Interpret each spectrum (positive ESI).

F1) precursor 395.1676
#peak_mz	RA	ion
83.060	3	C4H7N2+
84.044	13	C4H6NO+
93.045	2	C5H5N2+
101.071	4
110.071	66	C5H8N3+
130.050	12
147.077	19	C5H11N2O3+
148.087	5	C8H10N3+
166.061	6	C7H8N3O2+
176.082	48	C9H10N3O+
204.077	10	C10H10N3O2+
221.104	88	C10H13N4O2+
249.098	100	C11H13N4O3+
266.125	2	C11H16N5O3+
267.109	8	C11H15N4O4+
284.136	2
377.157	6
378.142	6
395.168	66	precursor
Call: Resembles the [M+H]+ spectrum of Thyrotropin releasing hormone (N=C(O)C1CCCN1C(=O)C(Cc1cnc[nH]1)N=C(O)C1CCC(O)=N1, m/z 363.1775); the precursor differs by +O2. Formula C16H22N6O6, [M+H]+. Probably two more oxygens; the site is not known. The formula is firmer than the structure. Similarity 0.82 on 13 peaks. tR 47 s.

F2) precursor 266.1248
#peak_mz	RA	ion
81.045	6	C4H5N2+
82.052	5
83.060	10	C4H7N2+
84.044	18	C4H6NO+
84.081	7	C5H10N+
93.045	7	C5H5N2+
95.060	3
110.071	100	C5H8N3+
129.102	7	C6H13N2O+
148.087	5	C8H10N3+
166.061	6	C7H8N3O2+
176.082	38	C9H10N3O+
204.077	8	C10H10N3O2+
220.119	12	C10H14N5O+
221.103	47	C10H13N4O2+
231.088	3
248.114	14	C11H14N5O2+
248.151	2
249.098	68	C11H13N4O3+
249.135	10
266.125	11	precursor
Call: Likely formula C11H15N5O3 ([M+H]+, ion C11H16N5O3+). Likely class: Carboxylic acids and derivatives. tR 47 s.
Candidates, with the chance of each: 0.16 NC(=O)CCC1NC(=O)C(Cc2cnc[nH]2)NC1=O as [M+H]+ (in silico); 0.06 NC(=O)C(Cc1cnc[nH]1)NC(=O)C1CCC(=O)N1 as [M+H]+; 0.03 glutaminylhistidine, NC(=O)CCC(N)C(=O)NC(Cc1cnc[nH]1)C(=O)O as [M+H-H2O]+; 0.75 other

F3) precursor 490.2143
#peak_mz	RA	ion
70.065	37	C4H8N+
74.060	4	C3H8NO+
84.081	3
86.096	3
116.071	2
129.066	5	C5H9N2O2+
129.102	4	C6H13N2O+
141.102	3
169.097	6	C8H13N2O2+
171.076	7	C7H11N2O3+
185.092	3
189.087	6	C7H13N2O4+
203.103	100	C8H15N2O4+
217.082	23	C8H13N2O5+
274.140	14	C11H20N3O5+
288.119	7	C11H18N3O6+
339.167	2
385.172	4
472.206	2
490.215	5	precursor
Call: Likely formula C19H31N5O10 ([M+H]+, ion C19H32N5O10+). Likely class: Polypeptides. tR 48 s.

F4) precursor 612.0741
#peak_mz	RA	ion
112.051	71	C4H6N3O+
162.066	23	C8H8N3O+
176.995	5	C5H6O5P+
178.061	17	C8H8N3O2+
190.061	8
227.066	5	C9H11N2O5+
288.038	32	C9H11N3O6P+
306.049	100	C9H13N3O7P+
368.004	8
386.015	55	C9H14N3O10P2+
500.047	5
594.064	20	C18H22N5O14P2+
612.074	48	precursor
Call: Likely formula C18H23N5O15P2 ([M+H]+, ion C18H24N5O15P2+). Likely class: Pyrimidine nucleotides. tR 47 s.
Candidates for C18H23N5O15P2 [M+H]+, with the chance of each: 0.11 Nc1ccn(C2OC3COP(=O)(O)OC4C(COP(=O)(O)OC3C2O)OC(n2ccc(=O)[nH]c2=O)C4O)c(=O)n1; 0.06 Nc1ccn(C2OC(COP(=O)(O)OC3C(CO)OC(n4ccc(=O)[nH]c4=O)C3O)C3OP(=O)(O)OC32)c(=O)n1 (in silico); 0.83 other

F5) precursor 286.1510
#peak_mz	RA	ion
60.056	3
70.065	32	C4H8N+
71.049	3	C4H7O+
72.081	2	C4H10N+
84.044	30	C4H6NO+
88.076	3	C4H10NO+
97.076	1
98.060	1	C5H8NO+
112.087	10	C5H10N3+
113.071	3	C5H9N2O+
115.087	8	C5H11N2O+
116.071	25	C5H10NO2+
129.066	2	C5H9N2O2+
130.098	2	C5H12N3O+
154.061	11	C6H8N3O2+
157.108	1	C6H13N4O+
158.092	6	C6H12N3O2+
175.119	6	C6H15N4O2+
181.097	4	C9H13N2O2+
182.101	1
183.113	1
206.093	1
208.108	1
209.092	3	C10H13N2O3+
210.096	1
224.103	3	C10H14N3O3+
226.119	3	C10H16N3O3+
227.103	14	C10H15N2O4+
240.145	1
241.130	2	C10H17N4O3+
244.129	1
251.114	3	C11H15N4O3+
252.098	8
268.141	4	C11H18N5O3+
269.125	10	C11H17N4O4+
286.151	100	precursor
Call: Likely formula C11H19N5O4 ([M+H]+, ion C11H20N5O4+). Likely class: Carboxylic acids and derivatives. tR 47 s.
Candidates for C11H19N5O4 [M+H]+, with the chance of each: 0.17 NC(N)=NCCCC(NC(=O)C1CCC(=O)N1)C(=O)O; 0.83 other

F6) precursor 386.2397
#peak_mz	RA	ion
70.065	37	C4H8N+
84.081	15	C5H10N+
129.102	38	C6H13N2O+
187.107	100	C8H15N2O3+
200.139	11	C9H18N3O2+
386.240	17	precursor
Call: Likely formula C17H31N5O5 ([M+H]+, ion C17H32N5O5+). Likely class: Polypeptides. tR 49 s.
Candidates for C17H31N5O5 [M+H]+, with the chance of each: 0.14 CC(NC(=O)C1CCCN1C(=O)C(C)NC(=O)C(N)CCCCN)C(=O)O (in silico); 0.03 CC(N)C(=O)NC(CCCCN)C(=O)N1CCCC1C(=O)NC(C)C(=O)O (in silico); 0.83 other

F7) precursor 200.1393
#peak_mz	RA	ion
58.029	3
67.054	6	C5H7+
71.060	12	C3H7N2+
72.081	2
84.044	3
84.081	35	C5H10N+
95.049	2
99.055	64	C4H7N2O+
110.096	6	C7H12N+
112.075	8	C6H10NO+
113.034	4	C4H5N2O2+
127.050	15	C5H7N2O2+
128.058	4
129.102	6	C6H13N2O+
138.091	2
155.081	4	C7H11N2O2+
155.118	24	C8H15N2O+
183.076	4
183.113	100	C9H15N2O2+
200.139	35	precursor
Call: Composition C9H18N3O2+; not identified further. Likely class: Carboxylic acids and derivatives. May be an in-source fragment. tR 48 s.

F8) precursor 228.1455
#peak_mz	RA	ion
60.056	4
70.065	7	C4H8N+
71.060	3
96.081	3
98.060	34	C5H8NO+
99.055	16	C4H7N2O+
123.092	2
140.118	2
141.102	48	C7H13N2O+
168.113	3
169.097	100	C8H13N2O2+
211.119	13	C9H15N4O2+
228.145	68	precursor
Call: Likely formula C9H17N5O2 ([M+H]+, ion C9H18N5O2+). Likely class: Carboxylic acids and derivatives. tR 51 s.
Candidates for C9H17N5O2 [M+H]+, with the chance of each: 0.15 CC1NC(=O)C(CCCNC(=N)N)NC1=O (in silico); 0.85 other

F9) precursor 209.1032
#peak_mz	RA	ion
81.045	11	C4H5N2+
82.053	39
83.060	13	C4H7N2+
93.045	11	C5H5N2+
95.060	11	C5H7N2+
109.076	2
110.071	100	C5H8N3+
119.060	2
121.040	2
136.087	42	C7H10N3+
138.066	4
148.087	2
164.082	7	C8H10N3O+
166.061	17	C7H8N3O2+
181.109	34	C8H13N4O+
192.077	13	C9H10N3O2+
209.103	94	precursor
Call: Composition C9H13N4O2+; not identified further. Likely class: Carboxylic acids and derivatives. tR 49 s.

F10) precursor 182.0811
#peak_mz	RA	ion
65.038	3	C5H5+
91.054	71	C7H7+
95.049	36	C6H7O+
107.049	7	C7H7O+
118.065	2	C8H8N+
119.049	45	C8H7O+
123.044	54	C7H7O2+
136.076	100	C8H10NO+
147.044	20	C9H7O2+
165.055	32	C9H9O3+
182.081	2	precursor
Call: Neutral formula C9H11NO3 ([M+H]+); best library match Tyrosine, SMILES NC(Cc1ccc(O)cc1)C(=O)O. Belongs to Carboxylic acids and derivatives. tR 49 s.

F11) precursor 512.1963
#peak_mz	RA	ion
84.081	5	C5H10N+
95.931	2
110.071	16	C5H8N3+
122.901	2
129.102	7	C6H13N2O+
156.077	6	C6H10N3O2+
209.090	6	C8H14N2NaO3+
234.122	3	C10H17N3NaO2+
278.112	3	C11H17N3NaO4+
296.122	23	C11H19N3NaO5+
364.425	3
425.165	8
468.172	7
494.188	5
512.197	100	precursor
Call: Likely formula C19H31N5O10 ([M+Na]+, ion C19H31N5NaO10+). Likely class: Polypeptides. This ion alone may not settle the call. tR 48 s.

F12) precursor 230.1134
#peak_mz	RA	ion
68.049	3	C4H6N+
70.065	44	C4H8N+
71.049	6	C4H7O+
85.076	1
90.055	7	C3H8NO2+
95.060	2	C5H7N2+
96.081	1
97.076	2	C5H9N2+
99.019	1
113.071	6	C5H9N2O+
115.087	8	C5H11N2O+
116.071	1
138.103	1
139.087	6	C7H11N2O+
141.066	4	C6H9N2O2+
159.076	10	C6H11N2O3+
166.097	1
184.108	18	C8H14N3O2+
212.103	5	C9H14N3O3+
230.113	100	precursor
Call: Composition C9H16N3O4+; not identified further. Likely class: Carboxylic acids and derivatives. tR 47 s.

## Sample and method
Acquired on: Orbitrap Fusion Lumos
Preparation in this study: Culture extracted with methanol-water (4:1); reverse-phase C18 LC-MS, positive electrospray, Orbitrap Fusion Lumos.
Run type: medium control
Method: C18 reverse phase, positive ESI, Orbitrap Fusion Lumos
Material: culture
Treatment: cholic acid and deoxycholic acid without GR-7
Extract: methanol-water (4:1)
Title: Bile salt hydrolase Inhibitor (GR-7) and Cholic acid (CA)/Deoxycholic Acid (DCA) treated Bifidobacterium Samples
MassIVE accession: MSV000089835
